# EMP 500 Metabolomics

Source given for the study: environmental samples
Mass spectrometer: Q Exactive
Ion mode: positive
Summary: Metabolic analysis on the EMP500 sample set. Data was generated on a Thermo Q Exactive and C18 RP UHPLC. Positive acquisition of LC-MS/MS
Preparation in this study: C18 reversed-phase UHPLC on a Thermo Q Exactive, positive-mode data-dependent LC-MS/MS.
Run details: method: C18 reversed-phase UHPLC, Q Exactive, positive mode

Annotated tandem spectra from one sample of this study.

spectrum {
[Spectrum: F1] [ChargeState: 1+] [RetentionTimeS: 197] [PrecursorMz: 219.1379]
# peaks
67.0547 : 81 = C5H7+, 79.0545 : 97 = C6H7+
81.0700 : 119 = C6H9+, 83.0493 : 268 = C5H7O+
85.0287 : 127 = C4H5O2+, 87.0441 : 999 = C4H7O2+
91.0541 : 199 = C7H7+, 93.0699 : 144 = C7H9+
97.0652 : 84 = C6H9O+, 105.0698 : 148 = C8H9+
107.0856 : 264 = C8H11+, 109.0648 : 221 = C7H9O+
117.0698 : 179 = C9H9+, 119.0856 : 125 = C9H11+
121.0650 : 103 = C8H9O+ loss of C6H10O, 121.1010 : 164 = C9H13+ loss of C5H6O2
123.0805 : 113 = C8H11O+ loss of C6H8O, 131.0856 : 233 = C10H11+ loss of C4H8O2
133.1015 : 166 = C10H13+ loss of C4H6O2, 135.0803 : 355 = C9H11O+ loss of C5H8O
135.1168 : 96 = C10H15+ loss of C4H4O2, 139.0590 : 116
141.0698 : 122 = C11H9+ loss of C3H10O2, 145.1016 : 138 = C11H13+ loss of C3H6O2
157.1015 : 118 = C12H13+ loss of C2H6O2, 159.0805 : 100 = C11H11O+ loss of C3H8O
159.1170 : 243 = C12H15+ loss of C2H4O2, 163.0754 : 189 = C10H11O2+ loss of C4H8
172.9524 : 142, 173.1328 : 388 = C13H17+ loss of CH2O2
175.1116 : 91 = C12H15O+ loss of C2H4O, 177.1277 : 98 = C12H17O+ loss of C2H2O
183.1169 : 118 = C14H15+ loss of 2 H2O, 191.1431 : 576 = C13H19O+ loss of CO
201.1273 : 228 = C14H17O+ loss of H2O, 219.1382 : 639 = C14H19O2+ (precursor)
}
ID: Ion formula C14H19O2+; adduct and structure open. (p = 1.00)

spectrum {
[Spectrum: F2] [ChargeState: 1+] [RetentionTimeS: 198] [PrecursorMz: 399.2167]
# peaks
67.0545 : 94 = C5H7+, 69.0702 : 78 = C5H9+
71.0860 : 122 = C5H11+, 73.0287 : 928 = C3H5O2+
79.0543 : 105 = C6H7+, 81.0702 : 116 = C6H9+
87.0441 : 46 = C4H7O2+, 89.0598 : 942
91.0546 : 100 = C7H7+, 93.0700 : 122 = C7H9+
95.0493 : 50 = C6H7O+, 95.0858 : 90 = C7H11+
99.0442 : 50 = C5H7O2+, 101.0599 : 117 = C5H9O2+
105.0700 : 131 = C8H9+, 107.0491 : 49 = C7H7O+
107.0855 : 101 = C8H11+, 109.0647 : 48 = C7H9O+
109.1013 : 89 = C8H13+, 111.0442 : 142 = C6H7O2+
117.0700 : 99 = C9H9+, 119.0856 : 93 = C9H11+
121.0646 : 46 = C8H9O+, 129.0549 : 145 = C6H9O3+
133.0859 : 425, 133.1014 : 103 = C10H13+
137.0599 : 124 = C8H9O2+, 143.0856 : 78 = C11H11+
145.1013 : 102 = C11H13+, 147.0808 : 87 = C10H11O+
157.1017 : 49 = C12H13+, 171.1173 : 88 = C13H15+
177.1126 : 123, 347.2249 : 47
381.2043 : 249 = C24H29O4+ loss of H2O, 399.2162 : 999 = C24H31O5+ (precursor)
}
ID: Best ion formula, uncertain: C24H31O5+. (p = 0.78)

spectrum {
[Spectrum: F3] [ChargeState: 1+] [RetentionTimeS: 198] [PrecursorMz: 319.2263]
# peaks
67.0545 : 468 = C5H7+, 69.0703 : 411 = C5H9+
71.0858 : 497 = C5H11+, 79.0544 : 266 = C6H7+
81.0699 : 538 = C6H9+, 91.0542 : 376 = C7H7+
93.0699 : 401 = C7H9+, 95.0493 : 326 = C6H7O+
95.0854 : 377 = C7H11+, 99.0804 : 577 = C6H11O+
105.0335 : 345 = C7H5O+, 105.0700 : 570 = C8H9+
109.1013 : 907 = C8H13+, 117.0696 : 457 = C9H9+
119.0859 : 394 = C9H11+, 121.0649 : 345 = C8H9O+
121.1013 : 357 = C9H13+, 131.0855 : 544 = C10H11+
133.1012 : 385 = C10H13+, 143.0860 : 476 = C11H11+
145.1013 : 471 = C11H13+, 147.0806 : 412 = C10H11O+
149.0962 : 357 = C10H13O+, 157.1014 : 452 = C12H13+
159.1172 : 265 = C12H15+, 161.0961 : 393 = C11H13O+
169.1010 : 484 = C13H13+, 171.0810 : 269 = C12H11O+
171.1166 : 350 = C13H15+, 185.0963 : 333
185.1334 : 409 = C14H17+, 187.1117 : 505 = C13H15O+
199.1121 : 310, 283.2053 : 296 = C20H27O+ loss of 2 H2O
301.2158 : 999 = C20H29O2+ loss of H2O, 319.2240 : 436 = C20H31O3+ (precursor)
}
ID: Ion formula C20H31O3+; adduct and structure open. (p = 1.00)
